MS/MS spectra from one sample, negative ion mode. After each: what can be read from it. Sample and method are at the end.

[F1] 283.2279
59.0138 54 C2H3O2-
94.0276 30
171.1023 64 C9H15O3- loss of C8H16
201.0268 32
225.1361 34
239.2012 44 C15H27O2- loss of C2H4O
265.2170 273 C17H29O2- loss of H2O
283.2281 999 C17H31O3- (precursor)
What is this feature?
Ion C17H31O3-, likely [M-H]- of C17H32O3; structure open. Estimated probability 0.95. Collision energy 27.5.

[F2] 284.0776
88.0403 247 C3H6NO2- loss of C9H8O5
115.0035 85 C4H3O4- loss of C8H11NO3
132.0302 999 C4H6NO4- loss of C8H8O3
Annotation?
Ion C12H14NO7-, likely [M-H]- of C12H15NO7; structure open. Likely class: Carboxylic acids and derivatives. Estimated probability 0.93. Collision energy 27.5.
Structure candidates for C11H13NO5 [M+HCOO]-, most likely first: 2-[carboxymethyl-[(2-hydroxyphenyl)methyl]amino]acetic acid, O=C(O)CN(CC(=O)O)Cc1ccccc1O 11%; none of these 89%

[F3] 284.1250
82.0298 65 C4H4NO-
110.0245 117 C5H4NO2- loss of C7H14N2O3
113.0718 284 C5H9N2O- loss of C7H9NO4
119.0499 73 C8H7O- loss of C4H11N3O4
127.0511 181 C5H7N2O2- loss of C7H11NO3
132.0297 32
145.0614 66 C5H9N2O3- loss of C7H9NO2
151.0257 67
180.1141 821 C9H14N3O- loss of C3H4O4
198.1247 999 C9H16N3O2- loss of C3H2O3
224.1036 134 C10H14N3O3- loss of C2H4O2
242.1139 52
266.1141 370 C12H16N3O4- loss of H2O
284.1250 807 C12H18N3O5- (precursor)
Best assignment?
Ion formula C12H18N3O5-; adduct and structure open. Estimated probability 1.00. Collision energy 27.5.

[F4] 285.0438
87.0086 45 C3H3O3- loss of C9H10O3S
119.0501 648 C8H7O- loss of C4H6O5S
120.9964 999 C3H5O3S- loss of C9H8O3
134.0370 33
149.0606 66 C9H9O2- loss of C3H4O4S
163.0401 110 C9H7O3- loss of C3H6O3S
182.0219 38
197.0456 66 C9H9O5- loss of C3H4OS
What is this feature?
Ion C12H13O6S-, likely [M-H]- of C12H14O6S; structure open. Likely class: Phenylpropanoic acids. Estimated probability 0.97. Collision energy 27.5.

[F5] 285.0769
87.0087 109 C3H3O3- loss of C13H10O2
93.0344 497 C6H5O- loss of C10H8O4
106.0422 162 C7H6O-•
107.0502 728 C7H7O- loss of C9H6O4
117.0342 31
119.0500 118 C8H7O- loss of C8H6O4
135.0448 126 C8H7O2- loss of C8H6O3
147.0449 101 C9H7O2- loss of C7H6O3
150.0321 657 C8H6O3-•
151.0400 55 C8H7O3- loss of C8H6O2
179.0349 590 C9H7O4- loss of C7H6O
182.0219 171 C8H6O5-•
191.0345 221 C10H7O4- loss of C6H6O
211.0765 999 C14H11O2- loss of C2H2O3
213.0927 43 C14H13O2- loss of C2O3
223.0758 149
243.1241 60
255.0666 526 C15H11O4- loss of CH2O
267.0660 324 C16H11O4- loss of H2O
285.0774 407 C16H13O5- (precursor)
Best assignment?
Ion C16H13O5-, likely [M-H]- of C16H14O5; structure open. Estimated probability 1.00. Collision energy 27.5.
Structure candidates for C16H14O5 [M-H]-, most likely first: O=C(O)c1ccc2c(c1)C(CO)C(c1ccc(O)cc1)O2 21%; none of these 79%

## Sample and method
Species named by the depositors: Selaginella moellendorffii
Mass spectrometer: Q Exactive
Data set: Reference metabolome of Selaginella moellendorffii, several tissues, redundant spectra removed
